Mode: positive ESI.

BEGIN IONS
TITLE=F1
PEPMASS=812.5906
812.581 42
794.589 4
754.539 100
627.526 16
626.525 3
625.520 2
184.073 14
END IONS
Unassigned. Elutes at 5.5 min.

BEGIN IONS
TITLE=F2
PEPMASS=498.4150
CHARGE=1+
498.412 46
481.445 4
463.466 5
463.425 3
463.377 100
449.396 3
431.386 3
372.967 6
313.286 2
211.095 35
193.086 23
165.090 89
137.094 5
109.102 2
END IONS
C29H56NO5+; most likely C29H52O5 as [M+NH4]+. No structure assigned. Elutes at 5.5 min.
Fragment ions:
498.412: precursor
463.377: C29H51O4+ (loss of H2O + NH3)
211.095: C11H15O4+
193.086: C11H13O3+
165.090: C10H13O2+

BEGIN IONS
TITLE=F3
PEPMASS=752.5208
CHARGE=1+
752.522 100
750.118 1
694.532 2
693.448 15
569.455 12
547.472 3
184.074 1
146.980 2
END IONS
C40H76NNaO8P+; most likely C40H76NO8P as [M+Na]+. No structure assigned. Elutes at 5.5 min.
Fragment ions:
752.522: precursor
693.448: C37H67NaO8P+ (loss of C3H9N)

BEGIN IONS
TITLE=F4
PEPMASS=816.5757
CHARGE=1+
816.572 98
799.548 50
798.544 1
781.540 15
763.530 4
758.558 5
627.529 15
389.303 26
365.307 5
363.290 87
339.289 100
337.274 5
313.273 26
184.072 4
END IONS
C44H83NO10P+; most likely C44H79O10P as [M+NH4]+. No structure assigned. Elutes at 5.5 min.
Fragment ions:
816.572: precursor
799.548: C44H80O10P+ (loss of NH3)
781.540: C44H78O9P+ (loss of H2O + NH3)
763.530: C44H76O8P+ (loss of 2 H2O + NH3)
389.303: C25H41O3+
363.290: C23H39O3+
339.289: C21H39O3+
337.274: C21H37O3+
313.273: C19H37O3+
184.072: C5H15NO4P+

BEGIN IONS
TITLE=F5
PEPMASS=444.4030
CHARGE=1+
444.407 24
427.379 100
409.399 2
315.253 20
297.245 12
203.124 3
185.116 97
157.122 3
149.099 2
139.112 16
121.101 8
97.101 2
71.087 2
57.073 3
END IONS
C26H54NO4+; most likely C26H50O4 as [M+NH4]+. No structure assigned. Class: Fatty Acyls. Elutes at 5.6 min.
Chance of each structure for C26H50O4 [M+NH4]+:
Dioctyl sebacate, CCCCCCCCOC(=O)CCCCCCCCC(=O)OCCCCCCCC (0.30)
bis (2ethylhexyl) sebacate, CCCCC(CC)COC(=O)CCCCCCCCC(=O)OCC(CC)CCCC (0.09)
bis(6-methylheptyl) decanedioate, CC(C)CCCCCOC(=O)CCCCCCCCC(=O)OCCCCCC(C)C (0.07)
other (0.54)
Fragment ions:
444.407: precursor
427.379: C26H51O4+ (loss of NH3)
315.253: C18H35O4+
185.116: C10H17O3+
139.112: C9H15O+
121.101: C9H13+

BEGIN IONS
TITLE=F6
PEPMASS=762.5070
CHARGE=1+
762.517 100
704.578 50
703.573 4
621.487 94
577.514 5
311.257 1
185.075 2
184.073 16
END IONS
Composition C43H73NO8P+; not identified further. Elutes at 5.7 min.
Fragment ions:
621.487: C41H65O4+
184.073: C5H15NO4P+

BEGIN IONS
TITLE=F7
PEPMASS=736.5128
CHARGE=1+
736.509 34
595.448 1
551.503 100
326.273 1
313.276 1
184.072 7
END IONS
Level 3: PS 32:0 | C38H74NO10P | [M+H]+. Elutes at 5.7 min.
Fragment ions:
736.509: precursor
551.503: C35H67O4+

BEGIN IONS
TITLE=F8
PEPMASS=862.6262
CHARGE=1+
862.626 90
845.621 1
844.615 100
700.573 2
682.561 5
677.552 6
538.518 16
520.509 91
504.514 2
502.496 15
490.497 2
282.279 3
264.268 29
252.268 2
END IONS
C46H87NO13, seen as [M+H]+: Hex2Cer 18:1;O2/16:0. Elutes at 5.8 min.
Fragment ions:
862.626: precursor
844.615: C46H86NO12+ (loss of H2O)
682.561: C40H76NO7+
538.518: C34H68NO3+
520.509: C34H66NO2+
504.514: C34H66NO+
502.496: C34H64NO+
282.279: C18H36NO+
264.268: C18H34N+
252.268: C17H34N+

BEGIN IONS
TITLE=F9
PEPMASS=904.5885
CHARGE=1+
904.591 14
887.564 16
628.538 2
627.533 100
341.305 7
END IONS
C47H87NO13P+; most likely C47H83O13P as [M+NH4]+. No structure assigned. Elutes at 6.0 min.
Fragment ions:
904.591: precursor
887.564: C47H84O13P+ (loss of NH3)
627.533: C41H71O4+
341.305: C21H41O3+

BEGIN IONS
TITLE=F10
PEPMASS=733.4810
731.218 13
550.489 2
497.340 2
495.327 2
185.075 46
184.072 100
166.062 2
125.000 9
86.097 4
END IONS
Unassigned. Elutes at 6.0 min.

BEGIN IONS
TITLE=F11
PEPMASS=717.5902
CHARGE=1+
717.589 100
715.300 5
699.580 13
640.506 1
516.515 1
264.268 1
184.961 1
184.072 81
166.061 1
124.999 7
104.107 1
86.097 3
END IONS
sphingomyelin; SM 35:1;O2; C40H81N2O6P; [M+H]+. Sum composition; the individual chains are not resolved. Elutes at 6.1 min.
Fragment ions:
717.589: precursor
699.580: C40H80N2O5P+ (loss of H2O)
184.072: C5H15NO4P+
124.999: C2H6O4P+

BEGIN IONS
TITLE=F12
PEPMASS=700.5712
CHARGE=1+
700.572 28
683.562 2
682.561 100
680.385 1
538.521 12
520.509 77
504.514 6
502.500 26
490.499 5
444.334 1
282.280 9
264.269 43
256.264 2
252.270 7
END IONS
Level 3: HexCer 18:1;O2/16:0 | C40H77NO8 | [M+H]+. Elutes at 6.1 min.
Fragment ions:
700.572: precursor
682.561: C40H76NO7+ (loss of H2O)
538.521: C34H68NO3+
520.509: C34H66NO2+
504.514: C34H66NO+
502.500: C34H64NO+
490.499: C33H64NO+
282.280: C18H36NO+
264.269: C18H34N+
252.270: C17H34N+

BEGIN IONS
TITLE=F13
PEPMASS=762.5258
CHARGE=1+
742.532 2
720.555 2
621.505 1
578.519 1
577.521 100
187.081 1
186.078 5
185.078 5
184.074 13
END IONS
phosphatidylserine; PS 34:1; C40H76NO10P; [M+H]+. Sum composition; the individual chains are not resolved. Elutes at 6.1 min.
Fragment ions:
577.521: C37H69O4+

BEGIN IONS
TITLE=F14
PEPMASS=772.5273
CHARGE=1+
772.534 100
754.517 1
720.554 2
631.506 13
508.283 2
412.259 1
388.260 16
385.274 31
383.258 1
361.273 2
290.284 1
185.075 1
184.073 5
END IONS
Precursor ion composition C45H75NO7P+; no structure assigned. Elutes at 6.2 min.
Fragment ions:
772.534: precursor
754.517: C45H73NO6P+ (loss of H2O)
508.283: C27H43NO6P+
388.260: C20H39NO4P+
385.274: C25H37O3+
361.273: C23H37O3+
184.073: C5H15NO4P+

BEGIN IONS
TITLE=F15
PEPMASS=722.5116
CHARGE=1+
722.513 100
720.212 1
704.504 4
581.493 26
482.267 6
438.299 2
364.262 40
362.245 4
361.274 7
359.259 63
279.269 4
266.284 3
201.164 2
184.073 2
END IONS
C41H73NO7P+; most likely C41H72NO7P as [M+H]+. No structure assigned. Class: Glycerophospholipids. Elutes at 6.3 min.
Fragment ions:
722.513: precursor
704.504: C41H71NO6P+ (loss of H2O)
581.493: C39H65O3+
482.267: C25H41NO6P+
362.245: C18H37NO4P+
361.274: C23H37O3+
359.259: C23H35O3+
279.269: C19H35O+
266.284: C18H36N+

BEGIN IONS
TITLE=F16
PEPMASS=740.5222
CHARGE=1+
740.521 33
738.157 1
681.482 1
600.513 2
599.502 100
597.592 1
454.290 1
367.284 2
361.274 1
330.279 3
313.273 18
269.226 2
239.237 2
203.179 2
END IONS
phosphatidylethanolamine; PE 36:4; C41H74NO8P; [M+H]+. Elutes at 6.3 min.
Fragment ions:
740.521: precursor
599.502: C39H67O4+
313.273: C19H37O3+

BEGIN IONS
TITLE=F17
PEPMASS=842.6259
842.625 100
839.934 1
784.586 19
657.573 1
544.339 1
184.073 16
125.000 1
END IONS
Not annotated. Elutes at 6.3 min.

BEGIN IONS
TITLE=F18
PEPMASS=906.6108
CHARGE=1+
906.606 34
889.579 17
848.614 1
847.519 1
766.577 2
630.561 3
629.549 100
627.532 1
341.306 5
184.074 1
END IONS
Level 3: PI 38:3 | C47H85O13P | [M+NH4]+. Only the total of carbons and double bonds is known. Elutes at 6.4 min.
Fragment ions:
906.606: precursor
889.579: C47H86O13P+ (loss of NH3)
629.549: C41H73O4+
341.306: C21H41O3+

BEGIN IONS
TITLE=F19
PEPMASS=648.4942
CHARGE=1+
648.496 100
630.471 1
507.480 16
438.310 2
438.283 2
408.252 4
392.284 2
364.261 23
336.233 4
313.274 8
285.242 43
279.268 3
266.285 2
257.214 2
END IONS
C35H71NO7P+; most likely C35H70NO7P as [M+H]+. No structure assigned. Elutes at 6.4 min.
Fragment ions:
648.496: precursor
507.480: C33H63O3+
408.252: C19H39NO6P+
364.261: C18H39NO4P+
336.233: C23H30NO+
313.274: C19H37O3+
285.242: C17H33O3+
279.268: C19H35O+

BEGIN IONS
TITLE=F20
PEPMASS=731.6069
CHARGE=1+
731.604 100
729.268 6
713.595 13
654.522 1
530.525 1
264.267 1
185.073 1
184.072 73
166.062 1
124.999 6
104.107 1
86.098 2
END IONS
Fragments are those of a sphingomyelin. Mass fits SM 36:1;O2, C41H83N2O6P, as [M+H]+. Only the total of carbons and double bonds is known. Elutes at 6.4 min.
Fragment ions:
731.604: precursor
713.595: C41H82N2O5P+ (loss of H2O)
184.072: C5H15NO4P+
124.999: C2H6O4P+

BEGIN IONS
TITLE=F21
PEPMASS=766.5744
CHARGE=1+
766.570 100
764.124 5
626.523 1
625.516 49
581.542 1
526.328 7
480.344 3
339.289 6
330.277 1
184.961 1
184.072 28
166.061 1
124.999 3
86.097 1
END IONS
ether phosphatidylcholine; PC O-36:5; C44H80NO7P; [M+H]+. Only the total of carbons and double bonds is known. Elutes at 6.4 min.
Fragment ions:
766.570: precursor
526.328: C28H49NO6P+
480.344: C24H51NO6P+
339.289: C21H39O3+
184.072: C9H12O4+•
124.999: C2H6O4P+

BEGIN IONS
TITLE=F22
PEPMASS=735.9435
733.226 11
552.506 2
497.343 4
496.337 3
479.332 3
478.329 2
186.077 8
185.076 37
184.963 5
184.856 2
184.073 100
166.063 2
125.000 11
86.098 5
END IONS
Unassigned. Elutes at 6.4 min.

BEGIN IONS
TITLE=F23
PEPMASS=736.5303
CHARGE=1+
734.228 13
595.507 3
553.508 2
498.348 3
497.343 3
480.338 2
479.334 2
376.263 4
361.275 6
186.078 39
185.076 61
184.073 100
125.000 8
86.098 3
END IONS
Level 3: PC O-34:6 | C42H74NO7P | [M+H]+. Sum composition; the individual chains are not resolved. Elutes at 6.4 min.
Fragment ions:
376.263: C26H34NO+
361.275: C23H37O3+
184.073: C5H15NO4P+
125.000: C2H6O4P+

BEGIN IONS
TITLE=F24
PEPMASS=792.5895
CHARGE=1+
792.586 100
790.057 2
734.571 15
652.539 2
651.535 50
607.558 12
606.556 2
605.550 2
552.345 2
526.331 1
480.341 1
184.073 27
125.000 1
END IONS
Level 3: PC O-38:6 | C46H82NO7P | [M+H]+. Only the total of carbons and double bonds is known. Elutes at 6.5 min.
Fragment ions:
792.586: precursor
606.556: C35H77NO4P+
552.345: C30H51NO6P+
184.073: C5H15NO4P+

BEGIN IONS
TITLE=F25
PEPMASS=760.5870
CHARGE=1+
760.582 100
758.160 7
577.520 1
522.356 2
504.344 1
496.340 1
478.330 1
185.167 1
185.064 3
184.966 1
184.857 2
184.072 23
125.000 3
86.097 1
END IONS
phosphatidylcholine; PC 34:1; C42H82NO8P; [M+H]+. Only the total of carbons and double bonds is known. Elutes at 6.5 min.
Fragment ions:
760.582: precursor
522.356: C26H53NO7P+
496.340: C24H51NO7P+
184.072: C5H15NO4P+
125.000: C2H6O4P+
86.097: C5H12N+

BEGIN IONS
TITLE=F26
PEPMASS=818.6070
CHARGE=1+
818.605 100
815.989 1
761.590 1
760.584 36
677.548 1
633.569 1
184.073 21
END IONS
Lipid: PC O-40:7 (C48H84NO7P, [M+H]+). Sum composition; the individual chains are not resolved. Elutes at 6.5 min.
Fragment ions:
818.605: precursor
184.073: C5H15NO4P+

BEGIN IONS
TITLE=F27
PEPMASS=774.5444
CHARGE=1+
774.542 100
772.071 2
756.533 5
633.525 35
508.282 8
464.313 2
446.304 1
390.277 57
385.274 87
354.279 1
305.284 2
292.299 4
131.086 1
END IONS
C45H77NO7P+; most likely C45H76NO7P as [M+H]+. No structure assigned. Elutes at 6.6 min.
Fragment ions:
774.542: precursor
756.533: C45H75NO6P+ (loss of H2O)
633.525: C43H69O3+
508.282: C27H43NO6P+
385.274: C25H37O3+
292.299: C20H38N+

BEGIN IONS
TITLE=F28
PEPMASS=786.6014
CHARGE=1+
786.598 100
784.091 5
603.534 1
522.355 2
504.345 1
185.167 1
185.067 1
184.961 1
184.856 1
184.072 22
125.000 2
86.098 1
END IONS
PC 36:2, C44H84NO8P, [M+H]+; phosphatidylcholine by its class-specific fragments. Elutes at 6.7 min.
Fragment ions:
786.598: precursor
522.355: C26H53NO7P+
504.345: C26H51NO6P+
184.072: C5H15NO4P+
125.000: C2H6O4P+

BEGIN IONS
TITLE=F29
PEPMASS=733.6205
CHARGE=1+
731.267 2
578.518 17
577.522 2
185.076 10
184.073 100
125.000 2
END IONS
Level 3: SM 36:0;O2 | C41H85N2O6P | [M+H]+. Elutes at 6.7 min.
Fragment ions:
184.073: C5H15NO4P+

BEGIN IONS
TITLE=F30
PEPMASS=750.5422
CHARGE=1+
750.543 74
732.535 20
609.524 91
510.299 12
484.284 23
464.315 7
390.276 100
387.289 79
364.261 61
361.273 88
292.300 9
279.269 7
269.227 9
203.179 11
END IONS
C43H77NO7P+; most likely C43H76NO7P as [M+H]+. No structure assigned. Elutes at 6.7 min.
Fragment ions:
750.543: precursor
732.535: C43H75NO6P+ (loss of H2O)
609.524: C41H69O3+
510.299: C27H45NO6P+
484.284: C25H43NO6P+
464.315: C23H47NO6P+
387.289: C25H39O3+
361.273: C23H37O3+
292.300: C20H38N+
279.269: C19H35O+
269.227: C20H29+
203.179: C15H23+

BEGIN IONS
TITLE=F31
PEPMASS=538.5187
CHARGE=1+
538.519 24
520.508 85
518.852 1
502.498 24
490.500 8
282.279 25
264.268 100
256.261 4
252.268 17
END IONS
Lipid: Cer 18:1;O2/16:0 (C34H67NO3, [M+H]+). Double-bond positions are not determined. Elutes at 6.8 min.
Fragment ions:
538.519: precursor
520.508: C34H66NO2+ (loss of H2O)
502.498: C34H64NO+ (loss of 2 H2O)
490.500: C33H64NO+ (loss of CH4O2)
282.279: C18H36NO+
264.268: C18H34N+
252.268: C17H34N+

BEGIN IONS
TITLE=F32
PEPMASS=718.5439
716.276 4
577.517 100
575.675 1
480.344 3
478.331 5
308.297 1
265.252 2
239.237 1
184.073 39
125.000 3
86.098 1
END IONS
No confident match or formula. Elutes at 6.8 min.

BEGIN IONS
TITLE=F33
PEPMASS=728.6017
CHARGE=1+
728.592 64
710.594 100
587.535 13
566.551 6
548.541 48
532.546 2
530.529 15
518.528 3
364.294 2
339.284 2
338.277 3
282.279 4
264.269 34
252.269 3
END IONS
HexCer 18:1;O2/18:0, C42H81NO8, [M+H]+; hexosylceramide by its class-specific fragments. Elutes at 6.8 min.
Fragment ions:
710.594: C42H80NO7+ (loss of H2O)
566.551: C36H72NO3+
548.541: C36H70NO2+
530.529: C36H68NO+
264.269: C18H34N+

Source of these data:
Source: Mus musculus
Sample metadata: genotype: wild type; material: macrophages; method: QTOF positive mode
Data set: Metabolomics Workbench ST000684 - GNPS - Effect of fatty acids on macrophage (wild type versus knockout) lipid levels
Keywords: Metabolomics Workbench, ST000684, MS analysis
